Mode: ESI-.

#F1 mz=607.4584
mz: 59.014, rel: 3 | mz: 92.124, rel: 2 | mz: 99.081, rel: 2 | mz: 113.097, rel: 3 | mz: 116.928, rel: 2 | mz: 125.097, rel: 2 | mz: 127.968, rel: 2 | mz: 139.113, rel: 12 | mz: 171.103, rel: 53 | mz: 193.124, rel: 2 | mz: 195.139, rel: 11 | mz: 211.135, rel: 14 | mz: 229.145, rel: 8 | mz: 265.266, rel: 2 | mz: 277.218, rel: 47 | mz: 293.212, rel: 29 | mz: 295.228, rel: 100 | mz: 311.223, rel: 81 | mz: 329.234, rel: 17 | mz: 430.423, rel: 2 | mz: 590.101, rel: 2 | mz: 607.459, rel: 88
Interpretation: Precursor ion composition C36H63O7-; no structure assigned. Energy setting: 27.5.
Annotated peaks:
  139.113: C9H15O-
  171.103: C9H15O3-
  195.139: C12H19O2-
  229.145: C12H21O4-
  277.218: C18H29O2-
  293.212: C18H29O3-
  295.228: C18H31O3-
  311.223: C18H31O4-
  329.234: C18H33O5-
  607.459: C36H63O7- precursor

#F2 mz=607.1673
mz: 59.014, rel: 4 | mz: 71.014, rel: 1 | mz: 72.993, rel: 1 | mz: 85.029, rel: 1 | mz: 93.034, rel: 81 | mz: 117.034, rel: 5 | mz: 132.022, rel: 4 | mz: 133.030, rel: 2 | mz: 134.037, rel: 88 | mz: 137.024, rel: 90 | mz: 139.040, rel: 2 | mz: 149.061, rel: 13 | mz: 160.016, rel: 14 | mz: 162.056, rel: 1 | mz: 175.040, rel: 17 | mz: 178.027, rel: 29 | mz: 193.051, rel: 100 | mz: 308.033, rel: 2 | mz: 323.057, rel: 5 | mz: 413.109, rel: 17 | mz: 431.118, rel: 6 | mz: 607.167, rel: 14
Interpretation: C28H31O15-; most likely C28H32O15 as [M-H]-. No structure assigned. Confidence 0.99. Energy setting: 27.5.
Annotated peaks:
  59.014: C2H3O2-
  93.034: C6H5O-
  117.034: C8H5O-
  134.037: C8H6O2-•
  137.024: C7H5O3-
  149.061: C9H9O2-
  175.040: C10H7O3-
  178.027: C9H6O4-•
  193.051: C10H9O4-
  413.109: C18H21O11-
  431.118: C18H23O12-
  607.167: C28H31O15- precursor

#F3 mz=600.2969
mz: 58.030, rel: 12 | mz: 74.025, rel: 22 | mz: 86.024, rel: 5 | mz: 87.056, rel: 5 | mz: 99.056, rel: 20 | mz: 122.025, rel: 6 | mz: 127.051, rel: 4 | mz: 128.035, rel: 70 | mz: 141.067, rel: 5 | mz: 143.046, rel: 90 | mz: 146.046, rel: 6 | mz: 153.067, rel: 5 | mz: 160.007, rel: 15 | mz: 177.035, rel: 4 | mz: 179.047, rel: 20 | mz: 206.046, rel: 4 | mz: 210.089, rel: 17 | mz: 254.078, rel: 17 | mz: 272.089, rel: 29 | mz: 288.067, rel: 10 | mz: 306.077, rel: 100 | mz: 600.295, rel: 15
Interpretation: C28H46N3O9S-; most likely C28H47N3O9S as [M-H]-. No structure assigned. Likely class: Carboxylic acids and derivatives. Confidence 0.92. Energy setting: 27.5.
Annotated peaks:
  58.030: C2H4NO-
  74.025: C2H4NO2-
  86.024: C3H4NO2-
  87.056: C3H7N2O-
  99.056: C4H7N2O-
  122.025: C6H4NO2-
  127.051: C5H7N2O2-
  128.035: C5H6NO3-
  141.067: C6H9N2O2-
  143.046: C5H7N2O3-
  146.046: C5H8NO4-
  153.067: C7H9N2O2-
  160.007: C5H6NO3S-
  179.047: C8H7N2O3-
  206.046: C10H8NO4-
  210.089: C9H12N3O3-
  254.078: C10H12N3O5-
  272.089: C10H14N3O6-
  288.067: C18H10NO3-
  600.295: C28H46N3O9S- precursor

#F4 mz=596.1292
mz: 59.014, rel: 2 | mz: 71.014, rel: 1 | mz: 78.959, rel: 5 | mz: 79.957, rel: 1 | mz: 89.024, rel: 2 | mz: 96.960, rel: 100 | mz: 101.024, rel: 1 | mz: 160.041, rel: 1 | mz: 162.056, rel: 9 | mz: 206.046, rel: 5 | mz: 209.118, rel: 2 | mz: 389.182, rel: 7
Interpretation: Formula only (level 4): C22H31NO16S, [M-H]-. Energy setting: 27.5.
Annotated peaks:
  96.960: HO4S-
  162.056: C9H8NO2-
  206.046: C10H8NO4-

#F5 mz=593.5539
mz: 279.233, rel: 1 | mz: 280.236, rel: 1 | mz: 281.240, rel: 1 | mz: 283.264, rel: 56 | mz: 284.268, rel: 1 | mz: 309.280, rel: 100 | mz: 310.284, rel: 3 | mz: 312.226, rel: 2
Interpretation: Ion formula C38H73O4-; adduct and structure open. Likely class: Fatty Acyls. Confidence 0.94. Energy setting: 27.5.
Annotated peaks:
  283.264: C18H35O2-
  309.280: C20H37O2-

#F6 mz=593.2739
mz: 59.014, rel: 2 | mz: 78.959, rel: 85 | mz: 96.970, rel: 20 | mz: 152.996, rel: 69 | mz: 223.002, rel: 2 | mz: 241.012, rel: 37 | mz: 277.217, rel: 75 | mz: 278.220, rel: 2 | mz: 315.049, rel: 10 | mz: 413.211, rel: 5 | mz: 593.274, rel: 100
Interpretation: LPI 18:3, C27H47O12P, [M-H]-; lysophosphatidylinositol by its class-specific fragments. The chain is known only by its carbons and double bonds. Energy setting: 27.5.
Annotated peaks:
  78.959: O3P-
  96.970: H2O4P-
  152.996: C3H6O5P-
  241.012: C6H10O8P-
  277.217: C18H29O2-
  315.049: C16H11O7-
  593.274: C27H46O12P- precursor

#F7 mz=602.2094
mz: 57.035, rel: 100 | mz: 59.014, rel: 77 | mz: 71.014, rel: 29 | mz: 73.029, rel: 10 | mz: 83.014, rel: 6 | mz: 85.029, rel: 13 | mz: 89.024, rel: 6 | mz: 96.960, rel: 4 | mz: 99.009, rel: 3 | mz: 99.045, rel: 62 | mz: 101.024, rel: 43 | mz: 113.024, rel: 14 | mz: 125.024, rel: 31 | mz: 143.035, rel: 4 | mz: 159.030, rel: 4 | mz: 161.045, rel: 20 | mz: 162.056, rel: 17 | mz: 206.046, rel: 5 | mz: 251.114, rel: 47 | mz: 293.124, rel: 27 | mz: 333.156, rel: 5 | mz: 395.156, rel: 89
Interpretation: Tentative composition C26H36NO15-. Confidence 0.70. Energy setting: 27.5.
Annotated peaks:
  57.035: C3H5O-
  59.014: C2H3O2-
  71.014: C3H3O2-
  73.029: C3H5O2-
  83.014: C4H3O2-
  85.029: C4H5O2-
  89.024: C3H5O3-
  99.045: C5H7O2-
  101.024: C4H5O3-
  113.024: C5H5O3-
  125.024: C6H5O3-
  143.035: C6H7O4-
  159.030: C6H7O5-
  161.045: C6H9O5-
  162.056: C9H8NO2-
  206.046: C10H8NO4-
  251.114: C10H19O7-
  293.124: C12H21O8-
  333.156: C15H25O8-
  395.156: C16H27O11-

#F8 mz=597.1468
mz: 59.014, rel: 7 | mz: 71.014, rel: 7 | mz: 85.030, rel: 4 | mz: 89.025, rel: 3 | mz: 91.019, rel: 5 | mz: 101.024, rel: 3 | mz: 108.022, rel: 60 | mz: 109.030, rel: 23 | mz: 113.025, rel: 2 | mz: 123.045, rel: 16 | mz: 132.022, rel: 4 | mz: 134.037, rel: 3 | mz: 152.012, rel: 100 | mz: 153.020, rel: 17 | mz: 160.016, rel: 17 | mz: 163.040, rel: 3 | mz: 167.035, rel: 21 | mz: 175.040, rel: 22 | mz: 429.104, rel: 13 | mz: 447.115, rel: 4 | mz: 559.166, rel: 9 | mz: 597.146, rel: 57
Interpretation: C26H29O16-; most likely C26H30O16 as [M-H]-. No structure assigned. Likely class: Tannins. Confidence 0.97. Energy setting: 27.5.
Annotated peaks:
  59.014: C2H3O2-
  71.014: C3H3O2-
  108.022: C6H4O2-•
  109.030: C6H5O2-
  123.045: C7H7O2-
  152.012: C7H4O4-•
  153.020: C7H5O4-
  167.035: C8H7O4-
  175.040: C10H7O3-
  429.104: C18H21O12-
  447.115: C18H23O13-
  597.146: C26H29O16- precursor
Possible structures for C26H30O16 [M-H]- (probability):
  COc1cc(C(=O)OCC2(O)COC(OC3C(Oc4ccc(O)c(C(=O)O)c4)OC(CO)C(O)C3O)C2O)ccc1O (in silico), p=16%
  other, p=84%

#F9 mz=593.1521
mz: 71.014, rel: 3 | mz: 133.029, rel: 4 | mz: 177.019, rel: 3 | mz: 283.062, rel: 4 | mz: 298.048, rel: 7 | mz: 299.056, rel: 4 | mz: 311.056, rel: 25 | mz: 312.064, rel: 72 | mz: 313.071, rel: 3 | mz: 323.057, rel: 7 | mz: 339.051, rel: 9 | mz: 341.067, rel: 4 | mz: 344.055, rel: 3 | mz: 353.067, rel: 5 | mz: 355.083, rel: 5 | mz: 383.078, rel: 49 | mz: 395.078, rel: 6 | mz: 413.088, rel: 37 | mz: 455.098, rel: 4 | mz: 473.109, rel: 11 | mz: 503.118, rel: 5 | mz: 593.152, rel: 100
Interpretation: C27H29O15-; most likely C27H30O15 as [M-H]-. No structure assigned. Confidence 0.93. Energy setting: 27.5.
Annotated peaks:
  71.014: C3H3O2-
  133.029: C8H5O2-
  177.019: C9H5O4-
  299.056: C16H11O6-
  311.056: C17H11O6-
  312.064: C17H12O6-•
  339.051: C18H11O7-
  341.067: C18H13O7-
  383.078: C20H15O8-
  395.078: C21H15O8-
  413.088: C21H17O9-
  455.098: C23H19O10-
  473.109: C23H21O11-
  503.118: C24H23O12- loss of C3H6O3
  593.152: C27H29O15- precursor

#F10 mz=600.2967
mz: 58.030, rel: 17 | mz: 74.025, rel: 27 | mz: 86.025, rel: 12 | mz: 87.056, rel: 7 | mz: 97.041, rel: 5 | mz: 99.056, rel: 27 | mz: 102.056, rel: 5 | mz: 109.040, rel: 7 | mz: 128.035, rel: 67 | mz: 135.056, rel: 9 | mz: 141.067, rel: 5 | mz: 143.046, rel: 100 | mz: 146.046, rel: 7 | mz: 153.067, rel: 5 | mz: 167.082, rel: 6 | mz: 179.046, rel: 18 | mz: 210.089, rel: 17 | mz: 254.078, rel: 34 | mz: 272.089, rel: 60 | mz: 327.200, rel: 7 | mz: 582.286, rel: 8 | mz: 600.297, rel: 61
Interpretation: C28H46N3O9S-; most likely C28H47N3O9S as [M-H]-. No structure assigned. Likely class: Carboxylic acids and derivatives. Confidence 0.98. Energy setting: 27.5.
Annotated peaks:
  58.030: C2H4NO-
  74.025: C2H4NO2-
  86.025: C3H4NO2-
  87.056: C3H7N2O-
  97.041: C4H5N2O-
  99.056: C4H7N2O-
  102.056: C4H8NO2-
  109.040: C5H5N2O-
  128.035: C5H6NO3-
  135.056: C7H7N2O-
  141.067: C6H9N2O2-
  143.046: C5H7N2O3-
  146.046: C5H8NO4-
  153.067: C7H9N2O2-
  167.082: C8H11N2O2-
  179.046: C8H7N2O3-
  210.089: C9H12N3O3-
  254.078: C10H12N3O5-
  272.089: C10H14N3O6-
  327.200: C18H31O3S-
  582.286: C28H44N3O8S- loss of H2O
  600.297: C28H46N3O9S- precursor

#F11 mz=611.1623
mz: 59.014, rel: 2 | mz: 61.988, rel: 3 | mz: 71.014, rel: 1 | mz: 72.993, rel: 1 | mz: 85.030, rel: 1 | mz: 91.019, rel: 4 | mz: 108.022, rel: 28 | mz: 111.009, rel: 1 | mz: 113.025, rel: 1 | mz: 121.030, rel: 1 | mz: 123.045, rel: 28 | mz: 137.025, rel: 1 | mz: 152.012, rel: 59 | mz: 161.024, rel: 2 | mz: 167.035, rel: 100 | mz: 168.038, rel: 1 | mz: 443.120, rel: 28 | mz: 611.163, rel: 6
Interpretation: Level 2: C27H32O16 | [M-H]- | COc1cc(C(=O)OCC2(O)COC(OC3C(Oc4ccc(C(=O)O)cc4OC)OC(CO)C(O)C3O)C2O)ccc1O No standard was run, so an isomer is possible. (Tannins). Energy setting: 27.5.
Annotated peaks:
  108.022: C6H4O2-•
  123.045: C7H7O2-
  152.012: C7H4O4-•
  167.035: C8H7O4-
  443.120: C19H23O12-
  611.163: C27H31O16- precursor

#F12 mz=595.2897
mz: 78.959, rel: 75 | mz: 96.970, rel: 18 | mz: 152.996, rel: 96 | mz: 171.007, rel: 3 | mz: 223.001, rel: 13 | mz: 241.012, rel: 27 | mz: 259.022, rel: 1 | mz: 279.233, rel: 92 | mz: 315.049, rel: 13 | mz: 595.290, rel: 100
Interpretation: lysophosphatidylinositol; LPI 18:2; C27H49O12P; [M-H]-. The chain is known only by its carbons and double bonds. Energy setting: 27.5.
Annotated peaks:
  78.959: O3P-
  96.970: H2O4P-
  152.996: C3H6O5P-
  223.001: C6H8O7P-
  241.012: C6H10O8P-
  279.233: C18H31O2-
  315.049: C9H16O10P-
  595.290: C27H48O12P- precursor

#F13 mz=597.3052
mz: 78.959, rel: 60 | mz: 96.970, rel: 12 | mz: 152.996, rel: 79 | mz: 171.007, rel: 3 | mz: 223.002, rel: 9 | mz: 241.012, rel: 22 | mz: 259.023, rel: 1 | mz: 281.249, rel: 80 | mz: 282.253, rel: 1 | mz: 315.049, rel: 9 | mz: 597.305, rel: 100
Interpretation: LPI 18:1, C27H51O12P, [M-H]-; lysophosphatidylinositol by its class-specific fragments. Energy setting: 27.5.
Annotated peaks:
  78.959: O3P-
  96.970: H2O4P-
  152.996: C3H6O5P-
  223.002: C6H8O7P-
  241.012: C6H10O8P-
  281.249: C18H33O2-
  315.049: C9H16O10P-
  597.305: C27H50O12P- precursor

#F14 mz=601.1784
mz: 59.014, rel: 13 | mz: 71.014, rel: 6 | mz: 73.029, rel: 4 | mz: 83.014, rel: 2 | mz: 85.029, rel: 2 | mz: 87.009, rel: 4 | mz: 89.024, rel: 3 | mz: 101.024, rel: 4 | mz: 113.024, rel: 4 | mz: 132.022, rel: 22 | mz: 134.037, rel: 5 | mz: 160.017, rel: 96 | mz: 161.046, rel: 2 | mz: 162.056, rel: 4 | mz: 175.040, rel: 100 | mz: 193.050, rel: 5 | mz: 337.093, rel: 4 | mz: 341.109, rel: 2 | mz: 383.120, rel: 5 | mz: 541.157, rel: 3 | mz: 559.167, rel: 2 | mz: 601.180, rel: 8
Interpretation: C26H33O16-; most likely C26H34O16 as [M-H]-. No structure assigned. Likely class: Cinnamic acids and derivatives. Confidence 0.99. Energy setting: 27.5.
Annotated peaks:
  59.014: C2H3O2-
  71.014: C3H3O2-
  87.009: C3H3O3-
  101.024: C4H5O3-
  175.040: C10H7O3-
  193.050: C10H9O4-
  337.093: C16H17O8-
  601.180: C26H33O16- precursor

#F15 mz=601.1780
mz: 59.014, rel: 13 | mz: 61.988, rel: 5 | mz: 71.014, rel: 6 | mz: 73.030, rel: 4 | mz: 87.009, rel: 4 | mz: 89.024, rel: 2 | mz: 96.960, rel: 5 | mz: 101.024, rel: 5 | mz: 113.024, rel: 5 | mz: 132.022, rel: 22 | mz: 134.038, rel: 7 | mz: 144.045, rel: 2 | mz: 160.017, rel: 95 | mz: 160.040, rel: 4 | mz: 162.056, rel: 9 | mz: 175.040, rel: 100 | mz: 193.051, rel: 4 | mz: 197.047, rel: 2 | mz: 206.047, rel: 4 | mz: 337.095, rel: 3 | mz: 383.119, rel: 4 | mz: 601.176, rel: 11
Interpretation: C26H33O16-; most likely C26H34O16 as [M-H]-. No structure assigned. Likely class: Cinnamic acids and derivatives. Confidence 0.99. Energy setting: 27.5.
Annotated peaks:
  59.014: C2H3O2-
  71.014: C3H3O2-
  73.030: C3H5O2-
  101.024: C4H5O3-
  113.024: C5H5O3-
  175.040: C10H7O3-
  601.176: C26H33O16- precursor

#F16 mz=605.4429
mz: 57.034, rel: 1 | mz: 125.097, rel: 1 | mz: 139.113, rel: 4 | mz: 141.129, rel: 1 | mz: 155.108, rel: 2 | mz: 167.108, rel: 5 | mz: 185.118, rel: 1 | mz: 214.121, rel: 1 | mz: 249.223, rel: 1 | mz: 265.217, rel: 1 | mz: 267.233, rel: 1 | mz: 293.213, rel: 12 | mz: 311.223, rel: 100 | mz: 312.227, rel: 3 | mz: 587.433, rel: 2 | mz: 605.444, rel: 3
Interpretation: Level 4: C36H62O7 | [M-H]-. Energy setting: 27.5.
Annotated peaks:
  167.108: C10H15O2-
  293.213: C18H29O3-
  311.223: C18H31O4-
  605.444: C36H61O7- precursor

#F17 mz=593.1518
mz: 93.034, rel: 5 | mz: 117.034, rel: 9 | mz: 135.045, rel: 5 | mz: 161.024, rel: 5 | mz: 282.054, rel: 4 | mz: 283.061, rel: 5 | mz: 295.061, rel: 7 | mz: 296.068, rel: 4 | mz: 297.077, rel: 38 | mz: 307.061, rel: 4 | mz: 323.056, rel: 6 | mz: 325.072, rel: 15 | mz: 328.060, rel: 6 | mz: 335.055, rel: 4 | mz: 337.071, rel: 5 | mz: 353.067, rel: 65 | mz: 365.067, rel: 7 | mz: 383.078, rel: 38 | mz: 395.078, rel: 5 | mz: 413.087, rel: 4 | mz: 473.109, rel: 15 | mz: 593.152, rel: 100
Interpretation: [M-H]-, C27H30O15, O=c1cc(-c2ccc(O)cc2)oc2c(C3OC(CO)C(O)C(O)C3O)c(O)c(C3OC(CO)C(O)C(O)C3O)c(O)c12, Vicenin 2 [level 2] Isomers are not excluded. (Phenylpropanoids and polyketides / Flavonoids). Energy setting: 27.5.
Annotated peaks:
  93.034: C6H5O-
  117.034: C8H5O-
  135.045: C8H7O2-
  161.024: C9H5O3-
  283.061: C16H11O5-
  295.061: C17H11O5-
  297.077: C17H13O5-
  307.061: C18H11O5-
  323.056: C18H11O6-
  325.072: C18H13O6-
  335.055: C19H11O6-
  337.071: C19H13O6-
  353.067: C19H13O7-
  365.067: C20H13O7-
  383.078: C20H15O8-
  413.087: C21H17O9-
  473.109: C23H21O11-
  593.152: C27H29O15- precursor

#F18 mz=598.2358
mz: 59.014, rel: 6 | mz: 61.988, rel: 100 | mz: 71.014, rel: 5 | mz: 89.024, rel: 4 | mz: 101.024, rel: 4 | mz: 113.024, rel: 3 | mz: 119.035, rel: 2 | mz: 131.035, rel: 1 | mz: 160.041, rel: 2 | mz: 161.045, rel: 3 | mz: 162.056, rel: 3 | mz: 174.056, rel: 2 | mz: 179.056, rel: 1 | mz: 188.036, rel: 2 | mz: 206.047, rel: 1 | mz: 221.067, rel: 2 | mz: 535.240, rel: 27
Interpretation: Precursor ion composition C24H40NO16-; no structure assigned. Energy setting: 27.5.
Annotated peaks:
  59.014: C2H3O2-
  71.014: C3H3O2-
  89.024: C3H5O3-
  101.024: C4H5O3-

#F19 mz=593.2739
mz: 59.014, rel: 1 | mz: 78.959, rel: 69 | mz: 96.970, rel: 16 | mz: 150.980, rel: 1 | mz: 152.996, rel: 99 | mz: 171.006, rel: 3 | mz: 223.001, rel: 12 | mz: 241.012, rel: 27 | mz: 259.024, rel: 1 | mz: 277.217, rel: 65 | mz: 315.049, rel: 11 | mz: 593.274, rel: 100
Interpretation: Level 3: LPI 18:3 | C27H47O12P | [M-H]-. Double-bond position and branching are not determined. Energy setting: 27.5.
Annotated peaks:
  78.959: O3P-
  96.970: H2O4P-
  152.996: C3H6O5P-
  223.001: C6H8O7P-
  241.012: C6H10O8P-
  277.217: C18H29O2-
  315.049: C9H16O10P-
  593.274: C27H46O12P- precursor

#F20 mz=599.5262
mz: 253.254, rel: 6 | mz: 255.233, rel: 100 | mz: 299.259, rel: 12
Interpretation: Ion formula C36H71O6-; adduct and structure open. Likely class: Glycerolipids. Confidence 0.93. Energy setting: 27.5.
Annotated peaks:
  253.254: C17H33O-
  255.233: C16H31O2-
  299.259: C18H35O3-

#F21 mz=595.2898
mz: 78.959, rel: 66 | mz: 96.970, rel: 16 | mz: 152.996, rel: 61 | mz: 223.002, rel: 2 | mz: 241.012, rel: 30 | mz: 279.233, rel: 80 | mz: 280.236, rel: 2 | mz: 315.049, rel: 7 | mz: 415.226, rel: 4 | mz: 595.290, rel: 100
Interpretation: Fragments are those of a lysophosphatidylinositol. Mass fits LPI 18:2, C27H49O12P, as [M-H]-. The chain is known only by its carbons and double bonds. Energy setting: 27.5.
Annotated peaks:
  78.959: O3P-
  96.970: H2O4P-
  152.996: C3H6O5P-
  241.012: C6H10O8P-
  279.233: C18H31O2-
  315.049: C9H16O10P-
  415.226: C21H36O6P-
  595.290: C27H48O12P- precursor

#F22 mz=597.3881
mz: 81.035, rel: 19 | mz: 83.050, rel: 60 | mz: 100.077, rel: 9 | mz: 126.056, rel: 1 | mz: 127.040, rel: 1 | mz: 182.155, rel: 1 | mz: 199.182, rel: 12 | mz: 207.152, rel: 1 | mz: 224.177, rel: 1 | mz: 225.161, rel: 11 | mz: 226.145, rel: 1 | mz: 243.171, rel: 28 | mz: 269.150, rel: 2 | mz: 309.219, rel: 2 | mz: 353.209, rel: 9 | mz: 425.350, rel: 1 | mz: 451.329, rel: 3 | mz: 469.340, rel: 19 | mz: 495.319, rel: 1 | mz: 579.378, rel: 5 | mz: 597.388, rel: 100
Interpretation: C30H53N4O8-; most likely C30H54N4O8 as [M-H]-. No structure assigned. Likely class: Fatty Acyls. Confidence 0.99. Energy setting: 27.5.
Annotated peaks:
  81.035: C5H5O-
  83.050: C5H7O-
  100.077: C5H10NO-
  199.182: C11H23N2O-
  225.161: C12H21N2O2-
  243.171: C12H23N2O3-
  353.209: C18H29N2O5-
  451.329: C24H43N4O4-
  469.340: C24H45N4O5-
  597.388: C30H53N4O8- precursor
Possible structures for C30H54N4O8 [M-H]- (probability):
  O=C(O)CCCCC(=O)NCCCCCCNC(=O)CCCCC(=O)NCCCCCCNC(=O)CCCCC(=O)O (in silico), p=16%
  O=C(O)CCCCCNC(=O)CCCCCNC(=O)CCCCCNC(=O)CCCCCNC(=O)CCCCC(=O)O, p=7%
  other, p=77%

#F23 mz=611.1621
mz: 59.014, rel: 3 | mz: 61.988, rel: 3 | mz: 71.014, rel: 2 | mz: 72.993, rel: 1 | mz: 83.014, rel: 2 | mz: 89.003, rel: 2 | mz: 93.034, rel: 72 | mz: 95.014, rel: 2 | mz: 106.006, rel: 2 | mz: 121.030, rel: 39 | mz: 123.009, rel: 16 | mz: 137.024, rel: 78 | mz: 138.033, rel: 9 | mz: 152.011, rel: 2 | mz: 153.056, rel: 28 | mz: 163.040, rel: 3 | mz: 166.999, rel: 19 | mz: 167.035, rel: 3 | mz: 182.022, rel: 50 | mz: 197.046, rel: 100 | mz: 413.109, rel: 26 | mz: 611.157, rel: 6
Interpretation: Ion formula C27H31O16-; adduct and structure open. Likely class: Tannins. Confidence 1.00. Energy setting: 27.5.
Annotated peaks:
  93.034: C6H5O-
  121.030: C7H5O2-
  137.024: C7H5O3-
  153.056: C8H9O3-
  182.022: C8H6O5-•
  197.046: C9H9O5-
  413.109: C18H21O11-
  611.157: C27H31O16- precursor

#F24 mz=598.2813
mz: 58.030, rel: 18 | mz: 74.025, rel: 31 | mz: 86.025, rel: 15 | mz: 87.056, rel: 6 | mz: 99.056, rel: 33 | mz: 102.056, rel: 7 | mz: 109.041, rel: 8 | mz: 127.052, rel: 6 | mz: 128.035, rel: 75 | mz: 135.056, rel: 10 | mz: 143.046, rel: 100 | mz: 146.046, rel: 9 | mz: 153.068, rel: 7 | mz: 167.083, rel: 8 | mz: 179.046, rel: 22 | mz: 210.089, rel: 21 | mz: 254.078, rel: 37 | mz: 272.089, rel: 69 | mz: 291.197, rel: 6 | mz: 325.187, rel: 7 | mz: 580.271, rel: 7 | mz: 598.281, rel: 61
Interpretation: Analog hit: LTC4 | CCCCCC=CCC=CC=CC=CC(SCC(N=C(O)CCC(N)C(=O)O)C(O)=NCC(=O)O)C(O)CCCC(=O)O | [M-H]- | delta -26.0157 | -C2H2. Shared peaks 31, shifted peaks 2. So [M-H]- of C28H45N3O9S. Most simply C2H2 fewer, position undetermined. The scaffold is a hypothesis. Energy setting: 27.5.
Annotated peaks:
  58.030: C2H4NO-
  74.025: C2H4NO2-
  86.025: C3H4NO2-
  87.056: C3H7N2O-
  99.056: C4H7N2O-
  102.056: C4H8NO2-
  109.041: C5H5N2O-
  127.052: C5H7N2O2-
  128.035: C5H6NO3-
  135.056: C7H7N2O-
  143.046: C5H7N2O3-
  146.046: C5H8NO4-
  153.068: C7H9N2O2-
  167.083: C8H11N2O2-
  179.046: C8H7N2O3-
  210.089: C9H12N3O3-
  254.078: C10H12N3O5-
  272.089: C10H14N3O6-
  291.197: C18H27O3-
  325.187: C14H29O8-
  598.281: C28H44N3O9S- precursor

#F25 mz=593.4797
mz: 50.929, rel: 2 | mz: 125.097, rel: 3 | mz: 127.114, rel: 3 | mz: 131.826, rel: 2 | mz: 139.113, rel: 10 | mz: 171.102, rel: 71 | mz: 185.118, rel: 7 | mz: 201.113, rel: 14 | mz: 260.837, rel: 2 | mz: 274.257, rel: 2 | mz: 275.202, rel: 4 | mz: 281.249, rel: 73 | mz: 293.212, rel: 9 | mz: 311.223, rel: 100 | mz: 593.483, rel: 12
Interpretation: Ion formula C36H65O6-; adduct and structure open. Likely class: Fatty Acyls. Confidence 1.00. Energy setting: 27.5.
Annotated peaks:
  139.113: C9H15O-
  171.102: C9H15O3-
  185.118: C10H17O3-
  201.113: C10H17O4-
  281.249: C18H33O2-
  293.212: C18H29O3-
  311.223: C18H31O4-
  593.483: C36H65O6- precursor

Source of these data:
Organism listed for the study: Zea mays
Mass spectrometer: Q Exactive
Data set: Reference metabolome of Zea mays, several tissues, redundant spectra removed
